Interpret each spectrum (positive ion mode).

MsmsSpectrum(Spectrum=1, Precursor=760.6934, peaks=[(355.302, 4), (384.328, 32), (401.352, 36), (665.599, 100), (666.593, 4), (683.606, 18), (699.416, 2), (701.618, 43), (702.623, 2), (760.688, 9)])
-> No confident match or formula. RT = 11.0 min

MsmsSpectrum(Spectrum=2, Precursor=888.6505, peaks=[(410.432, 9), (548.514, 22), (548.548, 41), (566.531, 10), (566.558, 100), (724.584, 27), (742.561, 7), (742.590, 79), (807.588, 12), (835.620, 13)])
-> No annotation. RT = 10.8 min

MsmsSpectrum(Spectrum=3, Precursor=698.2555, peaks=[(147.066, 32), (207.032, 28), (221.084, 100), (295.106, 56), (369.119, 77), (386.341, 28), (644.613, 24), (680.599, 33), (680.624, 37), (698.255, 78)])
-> Unknown. RT = 11.8 min

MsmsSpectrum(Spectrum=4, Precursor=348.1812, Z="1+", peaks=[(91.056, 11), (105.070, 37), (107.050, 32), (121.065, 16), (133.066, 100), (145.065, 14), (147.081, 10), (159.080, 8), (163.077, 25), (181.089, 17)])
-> Composition C19H26NO5+; not identified further. Confidence 1.00. RT = 11.4 min.
Peak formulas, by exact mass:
91.056: C7H7+
105.070: C8H9+
107.050: C7H7O+
121.065: C8H9O+
133.066: C9H9O+
145.065: C10H9O+
147.081: C10H11O+
159.080: C11H11O+
181.089: C13H11N+•

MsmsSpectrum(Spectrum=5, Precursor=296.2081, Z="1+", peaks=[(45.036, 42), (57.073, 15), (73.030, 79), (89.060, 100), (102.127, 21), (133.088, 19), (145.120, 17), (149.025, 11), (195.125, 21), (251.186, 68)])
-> Composition C13H30NO6+; not identified further. Confidence 0.93. RT = 11.1 min.
Peak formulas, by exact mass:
89.060: C4H9O2+
195.125: C11H17NO2+•
251.186: C12H27O5+

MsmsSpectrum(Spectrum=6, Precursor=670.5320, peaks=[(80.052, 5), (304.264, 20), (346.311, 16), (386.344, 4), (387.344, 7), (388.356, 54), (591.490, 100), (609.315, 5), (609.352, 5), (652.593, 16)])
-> No confident match or formula. RT = 11.1 min

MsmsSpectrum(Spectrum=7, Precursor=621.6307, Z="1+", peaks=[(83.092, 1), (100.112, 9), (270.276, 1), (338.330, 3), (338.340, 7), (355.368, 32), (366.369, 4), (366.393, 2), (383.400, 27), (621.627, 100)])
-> Ion C40H81N2O2+, likely [M+H]+ of C40H80N2O2; structure open. Likely class: Fatty Acyls. Confidence 0.99. RT = 11.9 min.
Peak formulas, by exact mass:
100.112: C6H14N+
338.340: C22H44NO+
355.368: C22H47N2O+
383.400: C24H51N2O+
621.627: C40H81N2O2+ (precursor)
Candidates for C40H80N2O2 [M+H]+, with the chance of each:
CCCCCCCCCCCCCCCCCC(=O)NCCCCCCNC(=O)CCCCCCCCCCCCCCC (in silico) 0.19
N-[(5R)-5-(hexadecanoylamino)hexyl]octadecanamide, CCCCCCCCCCCCCCCCCC(=O)NCCCCC(C)NC(=O)CCCCCCCCCCCCCCC 0.07
N-[(2R)-6-(hexadecanoylamino)hexan-2-yl]octadecanamide, CCCCCCCCCCCCCCCCCC(=O)NC(C)CCCCNC(=O)CCCCCCCCCCCCCCC 0.04
not listed 0.70

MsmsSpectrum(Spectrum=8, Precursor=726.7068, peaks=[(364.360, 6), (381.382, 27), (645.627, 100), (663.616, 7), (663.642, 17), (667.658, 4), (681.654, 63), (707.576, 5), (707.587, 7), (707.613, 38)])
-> No annotation. RT = 11.0 min

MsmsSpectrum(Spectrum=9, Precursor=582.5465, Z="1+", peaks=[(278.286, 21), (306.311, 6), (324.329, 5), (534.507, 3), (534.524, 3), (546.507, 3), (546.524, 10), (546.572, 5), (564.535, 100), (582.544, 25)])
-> Composition C36H72NO4+; not identified further. Confidence 1.00. RT = 11.4 min.
Peak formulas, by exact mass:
278.286: C19H36N+
546.524: C36H68NO2+
564.535: C36H70NO3+
582.544: C36H72NO4+ (precursor)

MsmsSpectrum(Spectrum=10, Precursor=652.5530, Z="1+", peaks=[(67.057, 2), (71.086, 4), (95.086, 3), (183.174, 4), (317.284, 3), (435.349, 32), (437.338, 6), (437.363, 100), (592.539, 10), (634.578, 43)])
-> Level 3: TG 36:2 | C39H70O6 | [M+NH4]+. RT = 11.5 min.
Peak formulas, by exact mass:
435.349: C27H47O4+
437.363: C27H49O4+

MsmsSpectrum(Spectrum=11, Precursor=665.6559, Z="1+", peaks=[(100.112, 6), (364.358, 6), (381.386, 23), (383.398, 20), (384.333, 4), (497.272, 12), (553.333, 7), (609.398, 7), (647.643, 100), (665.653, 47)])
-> Ion C42H85N2O3+, likely [M+H]+ of C42H84N2O3; structure open. Likely class: Fatty Acyls. Confidence 0.97. RT = 11.0 min.
Peak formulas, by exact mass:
100.112: C6H14N+
364.358: C24H46NO+
381.386: C24H49N2O+
383.398: C24H51N2O+
647.643: C42H83N2O2+
665.653: C42H85N2O3+ (precursor)
Candidates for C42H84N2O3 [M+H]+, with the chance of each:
CCCCCCCCCCCCCCCCCC(=O)NCCCCCCNC(=O)CCCCCCCCCCC(O)CCCCCC (in silico) 0.16
CCCCCCCCCCCCCCCCCC(=O)NCCCCCCNC(=O)CC(O)CCCCCCCCCCCCCCC (in silico) 0.04
not listed 0.80

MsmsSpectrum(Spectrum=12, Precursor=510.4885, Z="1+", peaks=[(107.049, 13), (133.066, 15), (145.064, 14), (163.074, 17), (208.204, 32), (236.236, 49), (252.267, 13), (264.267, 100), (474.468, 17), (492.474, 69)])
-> Ion C32H64NO3+, likely [M+H]+ of C32H63NO3; structure open. Likely class: Sphingolipids. Confidence 0.98. RT = 10.8 min.
Peak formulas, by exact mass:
107.049: C7H7O+
133.066: C9H9O+
236.236: C16H30N+
252.267: C17H34N+
264.267: C18H34N+
474.468: C32H60NO+
492.474: C32H62NO2+

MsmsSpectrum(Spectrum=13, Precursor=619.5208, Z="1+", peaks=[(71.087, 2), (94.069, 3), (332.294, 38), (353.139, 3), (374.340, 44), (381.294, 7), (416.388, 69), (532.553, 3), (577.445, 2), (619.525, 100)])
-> Ion C41H67N2O2+, likely [M+H]+ of C41H66N2O2; structure open. Likely class: Benzene and substituted derivatives. Confidence 0.91. RT = 11.6 min.
Peak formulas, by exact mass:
332.294: C22H38NO+
374.340: C25H44NO+
416.388: C28H50NO+
619.525: C41H67N2O2+ (precursor)
Candidates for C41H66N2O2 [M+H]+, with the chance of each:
CCCCCCCCCCCCCCCC(=O)N(C(=O)Nc1c(C(C)C)cccc1C(C)C)c1c(C(C)C)cccc1C(C)C (in silico) 0.16
not listed 0.84

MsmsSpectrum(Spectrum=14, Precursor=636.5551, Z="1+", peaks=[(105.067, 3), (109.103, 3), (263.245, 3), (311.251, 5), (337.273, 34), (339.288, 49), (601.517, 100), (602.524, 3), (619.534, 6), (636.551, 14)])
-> diacylglycerol; DG 18:1_18:2; C39H70O5; [M+NH4]+. RT = 11.4 min.
Peak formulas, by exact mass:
337.273: C21H37O3+
339.288: C21H39O3+
601.517: C39H69O4+
619.534: C39H71O5+
636.551: C39H74NO5+ (precursor)

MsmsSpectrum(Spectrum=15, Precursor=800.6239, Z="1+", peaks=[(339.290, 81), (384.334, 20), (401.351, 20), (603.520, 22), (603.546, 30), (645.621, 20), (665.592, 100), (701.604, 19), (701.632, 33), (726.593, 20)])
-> Formula only (level 4): ion C45H86NO10+; adduct uncertain. RT = 11.5 min.
Peak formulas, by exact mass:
339.290: C21H39O3+
603.520: C35H71O7+
645.621: C43H81O3+
701.632: C42H85O7+
726.593: C42H80NO8+

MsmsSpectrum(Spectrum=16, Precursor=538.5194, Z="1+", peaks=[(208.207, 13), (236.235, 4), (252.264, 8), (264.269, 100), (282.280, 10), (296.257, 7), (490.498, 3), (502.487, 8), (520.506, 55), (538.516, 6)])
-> Head-group and chain ions give ceramide: Cer 18:1;O2/16:0, C34H67NO3, [M+H]+. RT = 11.3 min.
Peak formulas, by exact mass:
208.207: C14H26N+
264.269: C18H34N+
282.280: C18H36NO+
296.257: C18H34NO2+
520.506: C34H66NO2+
538.516: C34H68NO3+ (precursor)

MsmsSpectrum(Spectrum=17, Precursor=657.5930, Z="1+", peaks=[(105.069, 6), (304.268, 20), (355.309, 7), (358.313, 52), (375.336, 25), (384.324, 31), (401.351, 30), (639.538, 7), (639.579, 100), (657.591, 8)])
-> Ion formula probably C42H77N2O3+. Likely class: Fatty Acyls. Confidence 0.85. RT = 11.1 min.
Peak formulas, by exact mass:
105.069: C8H9+
358.313: C24H40NO+
375.336: C24H43N2O+
384.324: C26H42NO+
401.351: C26H45N2O+
639.579: C42H75N2O2+
657.591: C42H77N2O3+ (precursor)

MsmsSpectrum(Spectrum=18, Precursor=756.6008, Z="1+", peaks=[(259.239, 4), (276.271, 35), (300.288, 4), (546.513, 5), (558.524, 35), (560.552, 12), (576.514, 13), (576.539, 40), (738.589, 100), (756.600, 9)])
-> Ion C43H82NO9+, likely [M+H]+ of C43H81NO9; structure open. Likely class: Sphingolipids. Confidence 0.98. RT = 11.2 min.
Peak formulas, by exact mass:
276.271: C19H34N+
546.513: C32H68NO5+
558.524: C37H68NO2+
576.514: C40H66NO+
576.539: C37H70NO3+
738.589: C43H80NO8+
756.600: C43H82NO9+ (precursor)

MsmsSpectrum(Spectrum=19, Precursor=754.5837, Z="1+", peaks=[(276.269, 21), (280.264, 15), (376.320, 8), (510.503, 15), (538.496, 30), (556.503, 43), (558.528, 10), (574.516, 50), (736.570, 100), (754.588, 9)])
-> [M+H]+ of HexCer 37:3;O3, C43H79NO9. Confidence 0.96. RT = 11.0 min.
Peak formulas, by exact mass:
276.269: C19H34N+
280.264: C18H34NO+
376.320: C24H42NO2+
510.503: C36H64N+
558.528: C37H68NO2+
736.570: C43H78NO8+
754.588: C43H80NO9+ (precursor)

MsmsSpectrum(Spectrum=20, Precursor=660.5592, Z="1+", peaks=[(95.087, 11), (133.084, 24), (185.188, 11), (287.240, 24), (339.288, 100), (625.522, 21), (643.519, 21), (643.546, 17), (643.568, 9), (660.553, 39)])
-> Ion C41H74NO5+, likely [M+NH4]+ of C41H70O5; structure open. Likely class: Glycerolipids. Confidence 1.00. RT = 11.2 min.
Peak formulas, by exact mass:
339.288: C21H39O3+
625.522: C41H69O4+
660.553: C41H74NO5+ (precursor)

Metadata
Instrument: TripleTOF 5600
Run type: pooled QC
Method: positive mode, TripleTOF 5600
Project: Nitrogen deposition soil samples
